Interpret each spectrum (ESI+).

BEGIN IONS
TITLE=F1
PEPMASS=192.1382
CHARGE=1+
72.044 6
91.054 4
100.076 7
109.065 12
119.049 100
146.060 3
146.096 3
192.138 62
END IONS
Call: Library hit: DEET; C12H17NO; [M+H]+; CCN(CC)C(=O)c1cccc(C)c1. tR 7.0 min.
Peak assignments: 72.044 = C3H6NO+ | 91.054 = C7H7+ (*c1cccc(C)c1) | 100.076 = C5H10NO+ (*C(=O)N(CC)CC) | 109.065 = C7H9O+ | 119.049 = C8H7O+ (*C(=O)c1cccc(C)c1) | 192.138 = C12H18NO+ precursor

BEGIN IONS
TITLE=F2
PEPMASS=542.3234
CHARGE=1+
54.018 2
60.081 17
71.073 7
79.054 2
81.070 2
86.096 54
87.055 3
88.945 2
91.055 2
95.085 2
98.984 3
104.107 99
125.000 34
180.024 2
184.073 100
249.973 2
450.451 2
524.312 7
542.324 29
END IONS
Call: Fragments are those of a lysophosphatidylcholine. Mass fits LPC 20:5, C28H48NO7P, as [M+H]+. tR 7.0 min.
Peak assignments: 60.081 = C3H10N+ | 86.096 = C5H12N+ | 104.107 = C5H14NO+ | 125.000 = C2H6O4P+ | 184.073 = C5H15NO4P+ | 524.312 = C28H47NO6P+ | 542.324 = C28H49NO7P+ precursor

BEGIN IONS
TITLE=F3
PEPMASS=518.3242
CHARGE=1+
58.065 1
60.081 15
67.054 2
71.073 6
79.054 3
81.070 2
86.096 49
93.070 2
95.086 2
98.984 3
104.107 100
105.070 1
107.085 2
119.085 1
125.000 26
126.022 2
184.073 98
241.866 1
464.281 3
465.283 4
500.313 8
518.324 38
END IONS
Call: LPC 18:3, C26H48NO7P, [M+H]+; lysophosphatidylcholine by its class-specific fragments. tR 7.0 min.
Peak assignments: 60.081 = C3H10N+ | 86.096 = C5H12N+ | 104.107 = C5H14NO+ | 125.000 = C2H6O4P+ | 184.073 = C5H15NO4P+ | 500.313 = C26H47NO6P+ | 518.324 = C26H49NO7P+ precursor

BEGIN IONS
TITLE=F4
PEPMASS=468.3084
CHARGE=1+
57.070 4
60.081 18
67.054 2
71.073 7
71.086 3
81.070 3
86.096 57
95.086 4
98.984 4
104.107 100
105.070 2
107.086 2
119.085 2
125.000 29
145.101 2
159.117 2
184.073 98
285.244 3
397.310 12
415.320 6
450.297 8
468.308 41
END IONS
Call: Fragments are those of a lysophosphatidylcholine. Mass fits LPC 14:0, C22H46NO7P, as [M+H]+. tR 7.0 min.
Peak assignments: 57.070 = C4H9+ | 60.081 = C3H10N+ | 86.096 = C5H12N+ | 98.984 = H4O4P+ | 104.107 = C5H14NO+ | 125.000 = C2H6O4P+ | 184.073 = C5H15NO4P+ | 450.297 = C22H45NO6P+ | 468.308 = C22H47NO7P+ precursor

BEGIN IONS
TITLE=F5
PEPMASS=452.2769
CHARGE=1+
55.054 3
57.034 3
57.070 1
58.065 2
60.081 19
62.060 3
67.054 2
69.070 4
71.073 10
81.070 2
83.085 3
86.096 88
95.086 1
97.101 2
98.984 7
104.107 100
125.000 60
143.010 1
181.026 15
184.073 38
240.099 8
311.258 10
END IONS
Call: Composition C21H43NO7P+; not identified further. Class: Glycerophospholipids. Estimated probability 0.99. tR 7.1 min.
Peak assignments: 60.081 = C3H10N+ | 69.070 = C5H9+ | 86.096 = C5H12N+ | 98.984 = H4O4P+ | 104.107 = C5H14NO+ | 125.000 = C2H6O4P+ | 181.026 = C5H10O5P+ | 184.073 = C5H15NO4P+ | 240.099 = C8H19NO5P+ | 311.258 = C19H35O3+

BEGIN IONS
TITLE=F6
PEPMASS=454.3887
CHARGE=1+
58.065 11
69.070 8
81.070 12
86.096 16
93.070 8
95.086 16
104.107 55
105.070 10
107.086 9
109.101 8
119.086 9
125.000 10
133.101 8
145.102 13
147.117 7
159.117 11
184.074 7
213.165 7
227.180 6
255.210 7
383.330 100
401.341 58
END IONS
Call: Composition C27H52NO4+; not identified further. Estimated probability 1.00. tR 7.2 min.
Peak assignments: 69.070 = C5H9+ | 81.070 = C6H9+ | 93.070 = C7H9+ | 95.086 = C7H11+ | 105.070 = C8H9+ | 107.086 = C8H11+ | 109.101 = C8H13+ | 119.086 = C9H11+ | 133.101 = C10H13+ | 145.102 = C11H13+ | 147.117 = C11H15+ | 159.117 = C12H15+ | 213.165 = C16H21+ | 227.180 = C17H23+ | 383.330 = C27H43O+ | 401.341 = C27H45O2+

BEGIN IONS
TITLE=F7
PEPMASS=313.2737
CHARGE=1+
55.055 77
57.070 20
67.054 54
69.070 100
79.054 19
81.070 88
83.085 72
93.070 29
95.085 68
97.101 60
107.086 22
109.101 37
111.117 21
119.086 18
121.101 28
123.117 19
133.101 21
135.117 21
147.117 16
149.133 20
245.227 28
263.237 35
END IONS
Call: Composition C19H37O3+; not identified further. Estimated probability 1.00. tR 7.0 min.
Peak assignments: 55.055 = C4H7+ | 57.070 = C4H9+ | 67.054 = C5H7+ | 69.070 = C5H9+ | 79.054 = C6H7+ | 81.070 = C6H9+ | 83.085 = C6H11+ | 93.070 = C7H9+ | 95.085 = C7H11+ | 97.101 = C7H13+ | 107.086 = C8H11+ | 109.101 = C8H13+ | 111.117 = C8H15+ | 119.086 = C9H11+ | 121.101 = C9H13+ | 123.117 = C9H15+ | 133.101 = C10H13+ | 135.117 = C10H15+ | 147.117 = C11H15+ | 149.133 = C11H17+ | 245.227 = C18H29+ | 263.237 = C18H31O+

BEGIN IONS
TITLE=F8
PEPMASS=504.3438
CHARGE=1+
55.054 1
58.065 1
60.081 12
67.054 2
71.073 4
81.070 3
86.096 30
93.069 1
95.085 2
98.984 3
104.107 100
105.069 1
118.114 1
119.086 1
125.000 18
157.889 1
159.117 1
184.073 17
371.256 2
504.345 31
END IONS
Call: C26H51NO6P+; most likely C26H50NO6P as [M+H]+. No structure assigned. Estimated probability 0.92. tR 7.1 min.
Peak assignments: 60.081 = C3H10N+ | 86.096 = C5H12N+ | 104.107 = C5H14NO+ | 125.000 = C2H6O4P+ | 184.073 = C5H15NO4P+ | 504.345 = C26H51NO6P+ precursor

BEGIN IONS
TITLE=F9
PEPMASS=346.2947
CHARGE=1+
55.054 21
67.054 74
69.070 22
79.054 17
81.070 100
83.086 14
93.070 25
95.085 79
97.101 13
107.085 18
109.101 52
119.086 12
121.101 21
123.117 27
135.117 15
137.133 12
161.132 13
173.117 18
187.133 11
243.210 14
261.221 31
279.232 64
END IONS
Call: C19H40NO4+; most likely C19H36O4 as [M+NH4]+. No structure assigned. Estimated probability 0.94. tR 7.2 min.
Peak assignments: 55.054 = C4H7+ | 67.054 = C5H7+ | 69.070 = C5H9+ | 79.054 = C6H7+ | 81.070 = C6H9+ | 83.086 = C6H11+ | 93.070 = C7H9+ | 95.085 = C7H11+ | 97.101 = C7H13+ | 107.085 = C8H11+ | 109.101 = C8H13+ | 119.086 = C9H11+ | 121.101 = C9H13+ | 123.117 = C9H15+ | 135.117 = C10H15+ | 137.133 = C10H17+ | 161.132 = C12H17+ | 173.117 = C9H17O3+ | 187.133 = C10H19O3+ | 243.210 = C18H27+ | 261.221 = C18H29O+ | 279.232 = C18H31O2+

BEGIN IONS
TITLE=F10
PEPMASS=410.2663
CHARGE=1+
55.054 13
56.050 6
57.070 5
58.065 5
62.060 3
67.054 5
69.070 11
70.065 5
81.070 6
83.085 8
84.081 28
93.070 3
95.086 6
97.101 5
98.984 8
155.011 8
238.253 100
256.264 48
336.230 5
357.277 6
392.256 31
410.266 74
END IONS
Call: Lipid LPE O-14:1 (C19H40NO6P, [M+H]+); chains and positions are not fixed. Estimated probability 0.92. tR 7.1 min.
Peak assignments: 55.054 = C4H7+ | 56.050 = C3H6N+ | 57.070 = C4H9+ | 58.065 = C3H8N+ | 67.054 = C5H7+ | 69.070 = C5H9+ | 70.065 = C4H8N+ | 81.070 = C6H9+ | 83.085 = C6H11+ | 84.081 = C5H10N+ | 95.086 = C7H11+ | 97.101 = C7H13+ | 98.984 = H4O4P+ | 155.011 = C3H8O5P+ | 238.253 = C16H32N+ | 256.264 = C16H34NO+ | 336.230 = C16H35NO4P+ | 392.256 = C19H39NO5P+ | 410.266 = C19H41NO6P+ precursor

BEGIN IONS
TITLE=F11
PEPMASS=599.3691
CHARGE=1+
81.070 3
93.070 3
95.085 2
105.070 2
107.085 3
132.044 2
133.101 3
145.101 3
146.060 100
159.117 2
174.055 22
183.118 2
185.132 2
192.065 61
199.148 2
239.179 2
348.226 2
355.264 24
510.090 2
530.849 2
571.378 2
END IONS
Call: C34H51N2O7+; most likely C34H47NO7 as [M+NH4]+. No structure assigned. Estimated probability 0.97. tR 6.9 min.
Chance of each structure for C34H47NO7 [M+NH4]+: CC(CCC(=O)O)C1CCC2C3C(O)CC4CC(OC(=O)CC5C(=O)Nc6ccccc65)CCC4(C)C3CC(O)C12C (in silico) 0.15 | not listed 0.85
Peak assignments: 146.060 = C9H8NO+ | 174.055 = C10H8NO2+ | 192.065 = C10H10NO3+ | 355.264 = C24H35O2+

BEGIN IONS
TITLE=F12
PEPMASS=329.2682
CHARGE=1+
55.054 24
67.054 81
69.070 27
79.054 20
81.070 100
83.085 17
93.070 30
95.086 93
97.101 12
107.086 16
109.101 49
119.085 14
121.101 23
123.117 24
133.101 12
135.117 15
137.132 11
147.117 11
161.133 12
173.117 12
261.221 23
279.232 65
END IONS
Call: C19H37O4+; most likely C19H36O4 as [M+H]+. No structure assigned. Estimated probability 0.87. tR 7.2 min.
Peak assignments: 55.054 = C4H7+ | 67.054 = C5H7+ | 69.070 = C5H9+ | 79.054 = C6H7+ | 81.070 = C6H9+ | 83.085 = C6H11+ | 93.070 = C7H9+ | 95.086 = C7H11+ | 97.101 = C7H13+ | 107.086 = C8H11+ | 109.101 = C8H13+ | 119.085 = C9H11+ | 121.101 = C9H13+ | 123.117 = C9H15+ | 133.101 = C10H13+ | 135.117 = C10H15+ | 137.132 = C10H17+ | 147.117 = C11H15+ | 161.133 = C12H17+ | 173.117 = C9H17O3+ | 261.221 = C18H29O+ | 279.232 = C18H31O2+

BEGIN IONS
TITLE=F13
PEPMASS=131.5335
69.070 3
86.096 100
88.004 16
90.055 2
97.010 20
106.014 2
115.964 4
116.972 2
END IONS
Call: No annotation. tR 7.0 min.

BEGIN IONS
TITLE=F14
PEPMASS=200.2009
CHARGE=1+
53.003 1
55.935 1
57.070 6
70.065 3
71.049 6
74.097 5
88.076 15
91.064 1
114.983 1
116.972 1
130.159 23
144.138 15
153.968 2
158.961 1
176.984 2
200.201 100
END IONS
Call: C12H26NO+; most likely C12H25NO as [M+H]+. No structure assigned. Estimated probability 0.99. tR 7.0 min.
Chance of each structure for C12H25NO [M+H]+: N,N-dibutylbutanamide, CCCCN(CCCC)C(=O)CCC 0.48 | not listed 0.52
Peak assignments: 57.070 = C4H9+ | 70.065 = C4H8N+ | 71.049 = C4H7O+ | 74.097 = C4H12N+ | 88.076 = C4H10NO+ | 130.159 = C8H20N+ | 144.138 = C8H18NO+ | 200.201 = C12H26NO+ precursor

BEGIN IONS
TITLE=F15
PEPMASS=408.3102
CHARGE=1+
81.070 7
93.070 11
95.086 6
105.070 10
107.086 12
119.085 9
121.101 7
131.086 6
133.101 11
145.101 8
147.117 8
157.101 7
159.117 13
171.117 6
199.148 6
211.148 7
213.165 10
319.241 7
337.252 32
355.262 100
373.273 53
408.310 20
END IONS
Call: Composition C24H42NO4+; not identified further. Estimated probability 1.00. tR 6.9 min.
Chance of each structure for C24H38O4 [M+NH4]+: Apocholic acid, CC(CCC(=O)O)C1CCC2=C3CCC4CC(O)CCC4(C)C3CC(O)C21C 0.37 | 7alpha-hydroxy-3-oxo-5beta-cholan-24-oate, CC(CCC(=O)O)C1CCC2C3C(O)CC4CC(=O)CCC4(C)C3CCC12C 0.07 | not listed 0.56
Peak assignments: 81.070 = C6H9+ | 93.070 = C7H9+ | 95.086 = C7H11+ | 105.070 = C8H9+ | 107.086 = C8H11+ | 119.085 = C9H11+ | 121.101 = C9H13+ | 131.086 = C10H11+ | 133.101 = C10H13+ | 145.101 = C11H13+ | 147.117 = C11H15+ | 157.101 = C12H13+ | 159.117 = C12H15+ | 171.117 = C13H15+ | 199.148 = C15H19+ | 211.148 = C16H19+ | 213.165 = C16H21+ | 319.241 = C24H31+ | 337.252 = C24H33O+ | 355.262 = C24H35O2+ | 373.273 = C24H37O3+ | 408.310 = C24H42NO4+ precursor

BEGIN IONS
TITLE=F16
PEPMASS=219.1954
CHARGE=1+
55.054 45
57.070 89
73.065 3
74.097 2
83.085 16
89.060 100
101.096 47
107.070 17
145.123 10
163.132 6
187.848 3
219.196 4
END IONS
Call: Composition C12H27O3+; not identified further. Estimated probability 1.00. tR 7.1 min.
Peak assignments: 55.054 = C4H7+ | 57.070 = C4H9+ | 83.085 = C6H11+ | 101.096 = C6H13O+ | 107.070 = C4H11O3+ | 145.123 = C8H17O2+ | 163.132 = C8H19O3+ | 219.196 = C12H27O3+ precursor

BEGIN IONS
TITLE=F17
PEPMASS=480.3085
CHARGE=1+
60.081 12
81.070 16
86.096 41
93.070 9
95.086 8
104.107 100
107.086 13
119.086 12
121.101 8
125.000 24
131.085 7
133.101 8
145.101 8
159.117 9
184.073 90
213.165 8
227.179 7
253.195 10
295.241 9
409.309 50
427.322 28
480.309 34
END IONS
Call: LPC 15:1, C23H46NO7P, [M+H]+; lysophosphatidylcholine by its class-specific fragments. tR 7.0 min.
Peak assignments: 60.081 = C3H10N+ | 81.070 = C6H9+ | 86.096 = C5H12N+ | 93.070 = C7H9+ | 95.086 = C7H11+ | 104.107 = C5H14NO+ | 107.086 = C8H11+ | 119.086 = C9H11+ | 121.101 = C9H13+ | 125.000 = C2H6O4P+ | 131.085 = C10H11+ | 133.101 = C10H13+ | 145.101 = C11H13+ | 159.117 = C12H15+ | 184.073 = C5H15NO4P+ | 213.165 = C16H21+ | 227.179 = C17H23+ | 253.195 = C19H25+ | 295.241 = C15H36O3P+ | 409.309 = C21H46O5P+ | 480.309 = C23H47NO7P+ precursor

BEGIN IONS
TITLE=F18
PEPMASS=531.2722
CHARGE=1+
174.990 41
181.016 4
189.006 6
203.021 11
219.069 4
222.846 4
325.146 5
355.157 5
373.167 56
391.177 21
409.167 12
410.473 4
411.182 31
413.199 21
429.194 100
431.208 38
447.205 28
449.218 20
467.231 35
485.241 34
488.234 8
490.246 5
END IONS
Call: Unknown. tR 6.9 min.

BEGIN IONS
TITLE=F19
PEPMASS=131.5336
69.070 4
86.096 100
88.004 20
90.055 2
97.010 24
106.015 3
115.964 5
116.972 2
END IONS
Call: No confident match or formula. tR 7.2 min.

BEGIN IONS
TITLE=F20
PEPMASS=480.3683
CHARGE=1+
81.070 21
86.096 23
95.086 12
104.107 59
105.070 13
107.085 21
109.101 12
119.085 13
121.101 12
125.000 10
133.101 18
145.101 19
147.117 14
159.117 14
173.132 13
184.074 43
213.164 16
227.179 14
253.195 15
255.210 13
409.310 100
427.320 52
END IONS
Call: Precursor ion composition C28H50NO5+; no structure assigned. tR 7.0 min.
Peak assignments: 81.070 = C6H9+ | 86.096 = C5H12N+ | 95.086 = C7H11+ | 104.107 = C5H14NO+ | 105.070 = C8H9+ | 107.085 = C8H11+ | 109.101 = C8H13+ | 119.085 = C9H11+ | 121.101 = C9H13+ | 133.101 = C10H13+ | 145.101 = C11H13+ | 147.117 = C11H15+ | 159.117 = C12H15+ | 173.132 = C13H17+ | 184.074 = C9H12O4+• | 213.164 = C16H21+ | 227.179 = C17H23+ | 253.195 = C19H25+ | 255.210 = C19H27+ | 409.310 = C28H41O2+ | 427.320 = C28H43O3+

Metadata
Sample origin: Mus musculus
MS platform: Q Exactive
Sample: extract: 70% methanol; material: cecum
Study: BAAT knockout mouse metabolome
Tags: Mouse, bile acid, BAAT
MassIVE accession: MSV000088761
